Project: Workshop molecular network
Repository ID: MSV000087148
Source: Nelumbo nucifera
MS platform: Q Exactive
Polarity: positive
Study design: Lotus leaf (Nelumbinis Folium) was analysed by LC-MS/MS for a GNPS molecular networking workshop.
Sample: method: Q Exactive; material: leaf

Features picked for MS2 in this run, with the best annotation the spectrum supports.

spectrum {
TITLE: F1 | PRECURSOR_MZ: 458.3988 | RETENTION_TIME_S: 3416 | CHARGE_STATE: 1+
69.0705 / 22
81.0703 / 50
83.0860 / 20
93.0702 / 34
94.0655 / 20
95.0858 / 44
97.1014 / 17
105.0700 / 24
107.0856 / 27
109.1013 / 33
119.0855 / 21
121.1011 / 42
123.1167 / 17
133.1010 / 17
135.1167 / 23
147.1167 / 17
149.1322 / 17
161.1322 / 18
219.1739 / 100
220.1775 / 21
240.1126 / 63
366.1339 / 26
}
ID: Ion formula C30H52NO2+; adduct and structure open.
Peak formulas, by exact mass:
  m/z 69.0705 C5H9+
  m/z 81.0703 C6H9+
  m/z 83.0860 C6H11+
  m/z 93.0702 C7H9+
  m/z 95.0858 C7H11+
  m/z 97.1014 C7H13+
  m/z 105.0700 C8H9+
  m/z 107.0856 C8H11+
  m/z 109.1013 C8H13+
  m/z 119.0855 C9H11+
  m/z 121.1011 C9H13+
  m/z 123.1167 C9H15+
  m/z 133.1010 C10H13+
  m/z 135.1167 C10H15+
  m/z 147.1167 C11H15+
  m/z 149.1322 C11H17+
  m/z 161.1322 C12H17+
  m/z 219.1739 C15H23O+

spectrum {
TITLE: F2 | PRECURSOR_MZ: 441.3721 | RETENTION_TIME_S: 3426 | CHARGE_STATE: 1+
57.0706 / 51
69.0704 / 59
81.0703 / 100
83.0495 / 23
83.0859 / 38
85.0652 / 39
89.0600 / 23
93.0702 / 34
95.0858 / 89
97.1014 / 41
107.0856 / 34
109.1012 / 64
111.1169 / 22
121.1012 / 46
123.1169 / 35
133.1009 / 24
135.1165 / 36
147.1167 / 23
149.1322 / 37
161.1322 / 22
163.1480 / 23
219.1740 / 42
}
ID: Ion formula C30H49O2+; adduct and structure open. Another ion of the same compound would help confirm this.
Peak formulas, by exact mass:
  m/z 57.0706 C4H9+
  m/z 69.0704 C5H9+
  m/z 81.0703 C6H9+
  m/z 83.0495 C5H7O+
  m/z 83.0859 C6H11+
  m/z 85.0652 C5H9O+
  m/z 93.0702 C7H9+
  m/z 95.0858 C7H11+
  m/z 97.1014 C7H13+
  m/z 107.0856 C8H11+
  m/z 109.1012 C8H13+
  m/z 111.1169 C8H15+
  m/z 121.1012 C9H13+
  m/z 123.1169 C9H15+
  m/z 133.1009 C10H13+
  m/z 135.1165 C10H15+
  m/z 147.1167 C11H15+
  m/z 149.1322 C11H17+
  m/z 161.1322 C12H17+
  m/z 163.1480 C12H19+
  m/z 219.1740 C15H23O+

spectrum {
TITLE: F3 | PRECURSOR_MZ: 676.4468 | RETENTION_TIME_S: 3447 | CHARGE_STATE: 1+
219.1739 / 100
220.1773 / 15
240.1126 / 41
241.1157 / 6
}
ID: Not annotated.

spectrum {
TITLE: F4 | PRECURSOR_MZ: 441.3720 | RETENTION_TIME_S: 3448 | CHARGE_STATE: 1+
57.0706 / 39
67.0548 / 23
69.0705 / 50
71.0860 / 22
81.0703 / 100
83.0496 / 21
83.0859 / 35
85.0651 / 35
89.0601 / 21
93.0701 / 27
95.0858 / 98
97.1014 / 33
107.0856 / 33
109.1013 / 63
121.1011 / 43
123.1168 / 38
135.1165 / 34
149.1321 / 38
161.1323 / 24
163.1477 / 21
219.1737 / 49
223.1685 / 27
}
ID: Ion formula C30H49O2+; adduct and structure open.
Peak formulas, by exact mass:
  m/z 57.0706 C4H9+
  m/z 67.0548 C5H7+
  m/z 69.0705 C5H9+
  m/z 71.0860 C5H11+
  m/z 81.0703 C6H9+
  m/z 83.0496 C5H7O+
  m/z 83.0859 C6H11+
  m/z 85.0651 C5H9O+
  m/z 93.0701 C7H9+
  m/z 95.0858 C7H11+
  m/z 97.1014 C7H13+
  m/z 107.0856 C8H11+
  m/z 109.1013 C8H13+
  m/z 121.1011 C9H13+
  m/z 123.1168 C9H15+
  m/z 135.1165 C10H15+
  m/z 149.1321 C11H17+
  m/z 161.1323 C12H17+
  m/z 163.1477 C12H19+
  m/z 219.1737 C15H23O+
  m/z 223.1685 C14H23O2+

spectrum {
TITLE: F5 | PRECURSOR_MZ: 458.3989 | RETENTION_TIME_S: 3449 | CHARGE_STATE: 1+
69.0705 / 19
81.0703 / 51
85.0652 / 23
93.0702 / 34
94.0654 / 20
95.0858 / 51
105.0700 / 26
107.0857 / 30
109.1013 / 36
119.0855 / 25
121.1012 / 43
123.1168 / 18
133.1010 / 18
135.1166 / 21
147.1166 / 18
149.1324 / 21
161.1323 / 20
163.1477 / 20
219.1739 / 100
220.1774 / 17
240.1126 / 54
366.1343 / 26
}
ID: C30H52NO2+; most likely C30H48O2 as [M+NH4]+. No structure assigned.
Peak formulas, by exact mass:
  m/z 69.0705 C5H9+
  m/z 81.0703 C6H9+
  m/z 85.0652 C5H9O+
  m/z 93.0702 C7H9+
  m/z 95.0858 C7H11+
  m/z 105.0700 C8H9+
  m/z 107.0857 C8H11+
  m/z 109.1013 C8H13+
  m/z 119.0855 C9H11+
  m/z 121.1012 C9H13+
  m/z 123.1168 C9H15+
  m/z 133.1010 C10H13+
  m/z 135.1166 C10H15+
  m/z 147.1166 C11H15+
  m/z 149.1324 C11H17+
  m/z 161.1323 C12H17+
  m/z 163.1477 C12H19+
  m/z 219.1739 C15H23O+

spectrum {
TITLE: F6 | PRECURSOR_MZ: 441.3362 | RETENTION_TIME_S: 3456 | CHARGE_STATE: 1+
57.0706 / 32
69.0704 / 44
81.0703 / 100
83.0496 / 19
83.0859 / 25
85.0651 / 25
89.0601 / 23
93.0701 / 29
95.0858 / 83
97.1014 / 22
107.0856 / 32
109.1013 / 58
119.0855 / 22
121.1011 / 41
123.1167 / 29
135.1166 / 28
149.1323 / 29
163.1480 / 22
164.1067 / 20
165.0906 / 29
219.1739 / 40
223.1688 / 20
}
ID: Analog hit: enoxolone | CC1(C(=O)O)CCC2(C)CCC3(C)C(=CC(=O)C4C5(C)CCC(O)C(C)(C)C5CCC43C)C2C1 | [M+H-H2O]+ | delta -12.0000 | -C. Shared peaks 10, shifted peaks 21. That gives C29H45O3+. The scaffold is a hypothesis.
Peak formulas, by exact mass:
  m/z 57.0706 C4H9+
  m/z 69.0704 C5H9+
  m/z 81.0703 C6H9+
  m/z 83.0496 C5H7O+
  m/z 83.0859 C6H11+
  m/z 93.0701 C7H9+
  m/z 95.0858 C7H11+
  m/z 97.1014 C7H13+
  m/z 107.0856 C8H11+
  m/z 109.1013 C8H13+
  m/z 119.0855 C9H11+
  m/z 121.1011 C9H13+
  m/z 123.1167 C9H15+
  m/z 135.1166 C10H15+
  m/z 149.1323 C11H17+
  m/z 163.1480 C12H19+

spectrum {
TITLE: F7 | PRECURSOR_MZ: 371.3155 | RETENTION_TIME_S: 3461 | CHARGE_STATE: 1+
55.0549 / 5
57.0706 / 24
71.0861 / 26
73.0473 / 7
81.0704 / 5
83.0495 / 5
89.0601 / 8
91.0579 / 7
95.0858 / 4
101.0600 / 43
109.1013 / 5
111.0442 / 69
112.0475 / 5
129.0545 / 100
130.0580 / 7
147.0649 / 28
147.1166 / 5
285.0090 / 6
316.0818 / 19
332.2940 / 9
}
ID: Formula C22H42O4, ion [M+H]+. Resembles Di(2-ethylhexyl) adipate (CCCCC(CC)COC(=O)CCCCC(=O)OCC(CC)CCCC) but not peak for peak; possibly an isomer. Class: Lipids and lipid-like molecules / Fatty Acyls.
Peak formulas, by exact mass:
  m/z 55.0549 C4H7+
  m/z 57.0706 C4H9+
  m/z 71.0861 C5H11+
  m/z 83.0495 C5H7O+
  m/z 101.0600 C5H9O2+
  m/z 111.0442 C6H7O2+
  m/z 129.0545 C6H9O3+
  m/z 147.0649 C6H11O4+

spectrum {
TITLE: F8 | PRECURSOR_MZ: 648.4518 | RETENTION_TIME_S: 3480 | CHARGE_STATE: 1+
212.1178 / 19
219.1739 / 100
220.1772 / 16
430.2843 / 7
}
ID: Unknown.

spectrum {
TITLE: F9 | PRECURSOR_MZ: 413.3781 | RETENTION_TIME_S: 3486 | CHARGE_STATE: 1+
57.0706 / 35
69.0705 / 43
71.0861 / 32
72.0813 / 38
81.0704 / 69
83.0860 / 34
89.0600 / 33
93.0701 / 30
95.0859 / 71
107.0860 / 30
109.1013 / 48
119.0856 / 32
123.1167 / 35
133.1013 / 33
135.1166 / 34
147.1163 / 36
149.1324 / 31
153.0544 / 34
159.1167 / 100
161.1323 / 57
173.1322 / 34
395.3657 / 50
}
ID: Ion formula C29H49O+; adduct and structure open. Likely class: Steroids and steroid derivatives.
Peak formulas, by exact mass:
  m/z 57.0706 C4H9+
  m/z 69.0705 C5H9+
  m/z 71.0861 C5H11+
  m/z 81.0704 C6H9+
  m/z 83.0860 C6H11+
  m/z 93.0701 C7H9+
  m/z 95.0859 C7H11+
  m/z 107.0860 C8H11+
  m/z 109.1013 C8H13+
  m/z 119.0856 C9H11+
  m/z 123.1167 C9H15+
  m/z 133.1013 C10H13+
  m/z 135.1166 C10H15+
  m/z 147.1163 C11H15+
  m/z 149.1324 C11H17+
  m/z 159.1167 C12H15+
  m/z 161.1323 C12H17+
  m/z 173.1322 C13H17+
Chance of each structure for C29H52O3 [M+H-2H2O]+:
  CCC(CCC(C)C1CCC2C3CC(O)C4(O)CC(O)CCC4(C)C3CCC12C)C(C)C, p=6%
  CCC(CCC(C)C1CCC2C3C(O)CC4(O)CC(O)CCC4(C)C3CCC12C)C(C)C, p=4%
  something else, p=90%

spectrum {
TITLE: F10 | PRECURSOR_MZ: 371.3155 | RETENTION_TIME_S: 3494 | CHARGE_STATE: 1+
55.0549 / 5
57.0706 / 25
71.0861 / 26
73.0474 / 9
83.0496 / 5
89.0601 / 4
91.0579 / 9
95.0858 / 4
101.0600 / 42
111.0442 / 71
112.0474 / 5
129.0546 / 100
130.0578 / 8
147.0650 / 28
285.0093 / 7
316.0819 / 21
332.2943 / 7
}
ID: Tentative: Di(2-ethylhexyl) adipate (C22H42O4, [M+H]+), CCCCC(CC)COC(=O)CCCCC(=O)OCC(CC)CCCC, or a close isomer. Class: Fatty Acyls.
Peak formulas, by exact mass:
  m/z 55.0549 C4H7+
  m/z 57.0706 C4H9+
  m/z 71.0861 C5H11+
  m/z 83.0496 C5H7O+
  m/z 101.0600 C5H9O2+
  m/z 111.0442 C6H7O2+
  m/z 129.0546 C6H9O3+
  m/z 147.0650 C6H11O4+

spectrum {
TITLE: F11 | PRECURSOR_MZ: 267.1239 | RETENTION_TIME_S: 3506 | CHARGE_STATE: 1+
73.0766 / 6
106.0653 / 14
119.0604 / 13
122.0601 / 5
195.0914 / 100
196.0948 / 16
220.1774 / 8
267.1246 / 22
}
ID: Level 4: C15H14N4O | [M+H]+.
Peak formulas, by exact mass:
  m/z 73.0766 C3H9N2+
  m/z 106.0653 C7H8N+
  m/z 119.0604 C7H7N2+
  m/z 122.0601 C7H8NO+
  m/z 195.0914 C13H11N2+ (C2H4N2O lost)
  m/z 267.1246 precursor

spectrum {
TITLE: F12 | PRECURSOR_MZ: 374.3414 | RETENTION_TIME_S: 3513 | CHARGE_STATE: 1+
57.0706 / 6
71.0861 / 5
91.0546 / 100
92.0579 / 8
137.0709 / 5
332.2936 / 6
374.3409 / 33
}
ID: Ion formula C25H44NO+; adduct and structure open. Likely class: Fatty Acyls.
Peak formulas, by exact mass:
  m/z 57.0706 C4H9+
  m/z 71.0861 C5H11+
  m/z 91.0546 C7H7+
  m/z 374.3409 precursor

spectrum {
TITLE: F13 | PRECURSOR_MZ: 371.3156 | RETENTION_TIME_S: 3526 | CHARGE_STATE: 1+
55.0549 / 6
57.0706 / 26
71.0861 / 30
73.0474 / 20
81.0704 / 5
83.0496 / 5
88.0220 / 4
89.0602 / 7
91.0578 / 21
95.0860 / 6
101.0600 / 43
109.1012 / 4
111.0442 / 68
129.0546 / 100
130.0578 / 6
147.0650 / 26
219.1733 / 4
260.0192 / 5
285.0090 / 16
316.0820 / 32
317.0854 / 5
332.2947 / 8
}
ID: Ion formula C22H43O4+; adduct and structure open.
Peak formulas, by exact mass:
  m/z 55.0549 C4H7+
  m/z 57.0706 C4H9+
  m/z 71.0861 C5H11+
  m/z 81.0704 C6H9+
  m/z 83.0496 C5H7O+
  m/z 95.0860 C7H11+
  m/z 101.0600 C5H9O2+
  m/z 109.1012 C8H13+
  m/z 111.0442 C6H7O2+
  m/z 129.0546 C6H9O3+
  m/z 147.0650 C6H11O4+

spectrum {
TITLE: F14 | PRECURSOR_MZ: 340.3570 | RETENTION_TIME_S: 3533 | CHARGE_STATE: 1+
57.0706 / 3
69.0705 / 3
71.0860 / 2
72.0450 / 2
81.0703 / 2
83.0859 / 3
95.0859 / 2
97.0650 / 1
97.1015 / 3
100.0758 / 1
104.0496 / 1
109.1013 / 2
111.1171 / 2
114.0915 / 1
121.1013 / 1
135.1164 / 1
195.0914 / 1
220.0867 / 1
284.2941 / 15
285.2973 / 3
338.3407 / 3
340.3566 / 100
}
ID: C22H46NO+; most likely C22H45NO as [M+H]+. No structure assigned.
Peak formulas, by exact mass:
  m/z 57.0706 C4H9+
  m/z 69.0705 C5H9+
  m/z 71.0860 C5H11+
  m/z 72.0450 C3H6NO+
  m/z 81.0703 C6H9+
  m/z 83.0859 C6H11+
  m/z 95.0859 C7H11+
  m/z 97.0650 C6H9O+
  m/z 97.1015 C7H13+
  m/z 100.0758 C5H10NO+
  m/z 109.1013 C8H13+
  m/z 111.1171 C8H15+
  m/z 114.0915 C6H12NO+
  m/z 121.1013 C9H13+
  m/z 135.1164 C10H15+
  m/z 284.2941 C18H38NO+ (C4H8 lost)
  m/z 340.3566 precursor

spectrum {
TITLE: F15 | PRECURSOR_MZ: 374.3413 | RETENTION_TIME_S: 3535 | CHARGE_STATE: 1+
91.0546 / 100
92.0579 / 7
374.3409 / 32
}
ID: Ion formula C25H44NO+; adduct and structure open. Likely class: Fatty Acyls.
Peak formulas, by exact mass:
  m/z 91.0546 C7H7+
  m/z 374.3409 precursor

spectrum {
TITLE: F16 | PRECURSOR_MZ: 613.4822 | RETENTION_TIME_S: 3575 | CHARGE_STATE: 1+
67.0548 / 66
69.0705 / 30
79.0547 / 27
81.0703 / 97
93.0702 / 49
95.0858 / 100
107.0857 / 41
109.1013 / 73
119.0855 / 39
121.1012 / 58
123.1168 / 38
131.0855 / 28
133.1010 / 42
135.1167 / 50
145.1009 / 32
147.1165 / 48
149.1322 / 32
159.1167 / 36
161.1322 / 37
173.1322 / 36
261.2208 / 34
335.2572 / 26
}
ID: C39H65O5+; most likely C39H64O5 as [M+H]+. No structure assigned. Likely class: Glycerolipids.
Peak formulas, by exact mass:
  m/z 67.0548 C5H7+
  m/z 69.0705 C5H9+
  m/z 79.0547 C6H7+
  m/z 81.0703 C6H9+
  m/z 93.0702 C7H9+
  m/z 95.0858 C7H11+
  m/z 107.0857 C8H11+
  m/z 109.1013 C8H13+
  m/z 119.0855 C9H11+
  m/z 121.1012 C9H13+
  m/z 123.1168 C9H15+
  m/z 131.0855 C10H11+
  m/z 133.1010 C10H13+
  m/z 135.1167 C10H15+
  m/z 145.1009 C11H13+
  m/z 147.1165 C11H15+
  m/z 149.1322 C11H17+
  m/z 159.1167 C12H15+
  m/z 161.1322 C12H17+
  m/z 173.1322 C13H17+
  m/z 261.2208 C18H29O+

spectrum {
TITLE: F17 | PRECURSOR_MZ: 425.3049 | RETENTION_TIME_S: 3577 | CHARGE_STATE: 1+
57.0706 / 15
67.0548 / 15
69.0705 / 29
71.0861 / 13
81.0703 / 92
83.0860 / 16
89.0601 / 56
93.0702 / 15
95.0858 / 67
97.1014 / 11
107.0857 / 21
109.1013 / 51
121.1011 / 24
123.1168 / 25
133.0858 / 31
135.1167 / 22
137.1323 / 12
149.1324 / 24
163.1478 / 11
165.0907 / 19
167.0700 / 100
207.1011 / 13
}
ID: C28H41O3+; most likely C28H40O3 as [M+H]+. No structure assigned. Likely class: Prenol lipids.
Peak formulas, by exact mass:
  m/z 57.0706 C4H9+
  m/z 67.0548 C5H7+
  m/z 69.0705 C5H9+
  m/z 71.0861 C5H11+
  m/z 81.0703 C6H9+
  m/z 83.0860 C6H11+
  m/z 93.0702 C7H9+
  m/z 95.0858 C7H11+
  m/z 97.1014 C7H13+
  m/z 107.0857 C8H11+
  m/z 109.1013 C8H13+
  m/z 121.1011 C9H13+
  m/z 123.1168 C9H15+
  m/z 135.1167 C10H15+
  m/z 137.1323 C10H17+
  m/z 149.1324 C11H17+
  m/z 163.1478 C12H19+
  m/z 165.0907 C10H13O2+
  m/z 167.0700 C9H11O3+
  m/z 207.1011 C12H15O3+
Chance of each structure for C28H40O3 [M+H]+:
  COC1=CC(=O)C(C)=C(CC=C(C)CCC=C(C)CCC=C(C)CCC=C(C)C)C1=O, p=45%
  COC1=CC(=O)C(CC=C(C)CCC=C(C)CCC=C(C)CCC=C(C)C)=C(C)C1=O (in silico), p=3%
  something else, p=52%

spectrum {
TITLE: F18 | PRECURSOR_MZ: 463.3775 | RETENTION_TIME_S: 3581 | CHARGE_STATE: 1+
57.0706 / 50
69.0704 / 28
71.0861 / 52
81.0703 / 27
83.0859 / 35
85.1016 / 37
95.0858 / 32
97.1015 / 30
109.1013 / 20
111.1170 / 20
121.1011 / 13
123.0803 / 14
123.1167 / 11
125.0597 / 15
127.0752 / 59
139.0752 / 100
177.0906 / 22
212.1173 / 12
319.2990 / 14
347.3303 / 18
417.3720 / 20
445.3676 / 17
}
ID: C29H51O4+; most likely C29H50O4 as [M+H]+. No structure assigned.
Peak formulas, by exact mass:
  m/z 57.0706 C4H9+
  m/z 69.0704 C5H9+
  m/z 71.0861 C5H11+
  m/z 81.0703 C6H9+
  m/z 83.0859 C6H11+
  m/z 85.1016 C6H13+
  m/z 95.0858 C7H11+
  m/z 97.1015 C7H13+
  m/z 109.1013 C8H13+
  m/z 111.1170 C8H15+
  m/z 121.1011 C9H13+
  m/z 123.0803 C8H11O+
  m/z 123.1167 C9H15+
  m/z 125.0597 C7H9O2+
  m/z 127.0752 C7H11O2+
  m/z 139.0752 C8H11O2+
  m/z 177.0906 C11H13O2+
  m/z 319.2990 C22H39O+
  m/z 347.3303 C24H43O+
  m/z 417.3720 C28H49O2+ (CH2O2 lost)
  m/z 445.3676 C29H49O3+ (H2O lost)
Chance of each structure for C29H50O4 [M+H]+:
  CC1=C(CCC(C)(O)CCCC(C)CCCC(C)CCCC(C)C)C(=O)C2(C)OC2(C)C1=O, p=8%
  CC1=C2CCC(C)(CCCC(C)CCCC(C)CCCC(C)C)OC23OC3(C)C(C)(O)C1=O, p=6%
  CC1=C(C)C(=O)C2(CCC(C)(O)CCCC(C)CCCC(C)CCCC(C)C)OC2(C)C1=O, p=5%
  Alpha-Tocospiro A, CC(=O)C1(O)C(C)=C(C)C(=O)C12CCC(C)(CCCC(C)CCCC(C)CCCC(C)C)O2, p=4%
  something else, p=77%

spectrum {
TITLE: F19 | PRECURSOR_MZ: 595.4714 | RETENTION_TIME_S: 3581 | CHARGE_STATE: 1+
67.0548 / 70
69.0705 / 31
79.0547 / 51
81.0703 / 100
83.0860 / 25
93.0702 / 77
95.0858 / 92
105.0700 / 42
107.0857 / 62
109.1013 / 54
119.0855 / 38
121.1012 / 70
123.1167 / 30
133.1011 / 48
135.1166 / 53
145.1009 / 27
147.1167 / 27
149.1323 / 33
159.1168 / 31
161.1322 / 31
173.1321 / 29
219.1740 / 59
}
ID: Ion formula C39H63O4+; adduct and structure open. Likely class: Glycerolipids.
Peak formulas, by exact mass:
  m/z 67.0548 C5H7+
  m/z 69.0705 C5H9+
  m/z 79.0547 C6H7+
  m/z 81.0703 C6H9+
  m/z 83.0860 C6H11+
  m/z 93.0702 C7H9+
  m/z 95.0858 C7H11+
  m/z 105.0700 C8H9+
  m/z 107.0857 C8H11+
  m/z 109.1013 C8H13+
  m/z 119.0855 C9H11+
  m/z 121.1012 C9H13+
  m/z 123.1167 C9H15+
  m/z 133.1011 C10H13+
  m/z 135.1166 C10H15+
  m/z 145.1009 C11H13+
  m/z 147.1167 C11H15+
  m/z 149.1323 C11H17+
  m/z 159.1168 C12H15+
  m/z 161.1322 C12H17+
  m/z 173.1321 C13H17+
  m/z 219.1740 C15H23O+

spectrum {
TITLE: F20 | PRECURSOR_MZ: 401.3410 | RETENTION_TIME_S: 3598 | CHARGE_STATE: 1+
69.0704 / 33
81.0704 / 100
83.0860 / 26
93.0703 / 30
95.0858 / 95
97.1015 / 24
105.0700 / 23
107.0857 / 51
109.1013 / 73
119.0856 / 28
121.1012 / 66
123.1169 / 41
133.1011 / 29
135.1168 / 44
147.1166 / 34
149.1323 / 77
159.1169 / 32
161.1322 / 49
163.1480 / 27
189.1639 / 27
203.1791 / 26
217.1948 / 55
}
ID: Ion formula C27H45O2+; adduct and structure open. Likely class: Steroids and steroid derivatives.
Peak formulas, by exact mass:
  m/z 69.0704 C5H9+
  m/z 81.0704 C6H9+
  m/z 83.0860 C6H11+
  m/z 93.0703 C7H9+
  m/z 95.0858 C7H11+
  m/z 97.1015 C7H13+
  m/z 105.0700 C8H9+
  m/z 107.0857 C8H11+
  m/z 109.1013 C8H13+
  m/z 119.0856 C9H11+
  m/z 121.1012 C9H13+
  m/z 123.1169 C9H15+
  m/z 133.1011 C10H13+
  m/z 135.1168 C10H15+
  m/z 147.1166 C11H15+
  m/z 149.1323 C11H17+
  m/z 159.1169 C12H15+
  m/z 161.1322 C12H17+
  m/z 163.1480 C12H19+
  m/z 189.1639 C14H21+
  m/z 203.1791 C15H23+
  m/z 217.1948 C16H25+

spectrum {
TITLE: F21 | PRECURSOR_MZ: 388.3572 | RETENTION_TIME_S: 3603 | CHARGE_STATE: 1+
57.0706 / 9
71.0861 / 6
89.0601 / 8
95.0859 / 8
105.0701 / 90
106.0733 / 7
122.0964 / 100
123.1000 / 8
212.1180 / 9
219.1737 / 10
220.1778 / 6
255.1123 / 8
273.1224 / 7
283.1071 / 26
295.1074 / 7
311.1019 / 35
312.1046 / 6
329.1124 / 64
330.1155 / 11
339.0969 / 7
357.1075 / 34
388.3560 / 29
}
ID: C26H46NO+; most likely C26H45NO as [M+H]+. No structure assigned.
Peak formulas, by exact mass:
  m/z 57.0706 C4H9+
  m/z 71.0861 C5H11+
  m/z 95.0859 C7H11+
  m/z 105.0701 C8H9+
  m/z 122.0964 C8H12N+
  m/z 219.1737 C15H23O+
  m/z 388.3560 precursor
Chance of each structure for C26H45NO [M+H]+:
  N-(2-phenylethyl)octadecanamide, CCCCCCCCCCCCCCCCCC(=O)NCCc1ccccc1 (in silico), p=10%
  something else, p=90%

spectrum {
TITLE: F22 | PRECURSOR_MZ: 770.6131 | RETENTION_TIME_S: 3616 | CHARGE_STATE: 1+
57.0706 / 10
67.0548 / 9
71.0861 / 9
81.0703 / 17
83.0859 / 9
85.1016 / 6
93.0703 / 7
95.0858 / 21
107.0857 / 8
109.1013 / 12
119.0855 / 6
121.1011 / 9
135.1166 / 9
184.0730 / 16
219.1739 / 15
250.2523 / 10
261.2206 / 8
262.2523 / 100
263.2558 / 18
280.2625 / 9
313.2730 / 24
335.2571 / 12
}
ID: C44H84NO9+; most likely C44H83NO9 as [M+H]+. No structure assigned. Likely class: Sphingolipids.
Peak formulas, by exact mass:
  m/z 57.0706 C4H9+
  m/z 67.0548 C5H7+
  m/z 71.0861 C5H11+
  m/z 81.0703 C6H9+
  m/z 83.0859 C6H11+
  m/z 85.1016 C6H13+
  m/z 93.0703 C7H9+
  m/z 95.0858 C7H11+
  m/z 107.0857 C8H11+
  m/z 109.1013 C8H13+
  m/z 119.0855 C9H11+
  m/z 121.1011 C9H13+
  m/z 135.1166 C10H15+
  m/z 184.0730 C9H12O4+•
  m/z 219.1739 C15H23O+
  m/z 250.2523 C17H32N+
  m/z 261.2206 C18H29O+
  m/z 262.2523 C18H32N+

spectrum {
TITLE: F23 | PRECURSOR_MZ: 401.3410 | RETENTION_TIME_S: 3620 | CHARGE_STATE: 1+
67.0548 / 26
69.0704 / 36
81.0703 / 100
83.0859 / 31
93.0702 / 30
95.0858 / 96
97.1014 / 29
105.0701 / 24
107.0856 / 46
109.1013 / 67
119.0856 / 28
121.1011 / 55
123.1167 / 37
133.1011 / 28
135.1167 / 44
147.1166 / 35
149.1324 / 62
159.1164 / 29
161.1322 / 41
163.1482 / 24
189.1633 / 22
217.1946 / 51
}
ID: Ion formula C27H45O2+; adduct and structure open. Likely class: Steroids and steroid derivatives.
Peak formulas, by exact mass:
  m/z 67.0548 C5H7+
  m/z 69.0704 C5H9+
  m/z 81.0703 C6H9+
  m/z 83.0859 C6H11+
  m/z 93.0702 C7H9+
  m/z 95.0858 C7H11+
  m/z 97.1014 C7H13+
  m/z 105.0701 C8H9+
  m/z 107.0856 C8H11+
  m/z 109.1013 C8H13+
  m/z 119.0856 C9H11+
  m/z 121.1011 C9H13+
  m/z 123.1167 C9H15+
  m/z 133.1011 C10H13+
  m/z 135.1167 C10H15+
  m/z 147.1166 C11H15+
  m/z 149.1324 C11H17+
  m/z 159.1164 C12H15+
  m/z 161.1322 C12H17+
  m/z 163.1482 C12H19+
  m/z 189.1633 C14H21+
  m/z 217.1946 C16H25+
Chance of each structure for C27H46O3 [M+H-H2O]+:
  3beta-Hydroxy-5beta-cholestan-26-oic acid, CC(CCCC(C)C1CCC2C3CCC4CC(O)CCC4(C)C3CCC12C)C(=O)O, p=26%
  CC(CCCC(C)C1CCC2C3CCC4CCCC(O)C4(C)C3CCC12C)C(=O)O, p=4%
  CCC1CC2C3CCC(C(C)CC(C)C(=O)O)C3(C)CCC2C2(C)CCC(O)CC12, p=3%
  something else, p=67%

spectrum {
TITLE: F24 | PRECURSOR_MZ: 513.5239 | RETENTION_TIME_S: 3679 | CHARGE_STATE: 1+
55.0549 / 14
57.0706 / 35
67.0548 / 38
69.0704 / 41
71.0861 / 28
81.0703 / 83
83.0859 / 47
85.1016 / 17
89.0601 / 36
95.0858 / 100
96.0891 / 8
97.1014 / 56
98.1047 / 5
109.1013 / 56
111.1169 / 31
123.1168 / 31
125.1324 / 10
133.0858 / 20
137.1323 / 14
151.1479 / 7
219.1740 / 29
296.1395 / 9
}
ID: C33H69O3+; most likely C33H68O3 as [M+H]+. No structure assigned. Likely class: Fatty Acyls.
Peak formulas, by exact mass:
  m/z 55.0549 C4H7+
  m/z 57.0706 C4H9+
  m/z 67.0548 C5H7+
  m/z 69.0704 C5H9+
  m/z 71.0861 C5H11+
  m/z 81.0703 C6H9+
  m/z 83.0859 C6H11+
  m/z 85.1016 C6H13+
  m/z 95.0858 C7H11+
  m/z 97.1014 C7H13+
  m/z 109.1013 C8H13+
  m/z 111.1169 C8H15+
  m/z 123.1168 C9H15+
  m/z 125.1324 C9H17+
  m/z 137.1323 C10H17+
  m/z 151.1479 C11H19+

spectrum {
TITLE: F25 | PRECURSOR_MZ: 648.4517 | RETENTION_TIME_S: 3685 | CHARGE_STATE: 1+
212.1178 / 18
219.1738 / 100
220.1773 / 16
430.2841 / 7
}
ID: Not annotated.
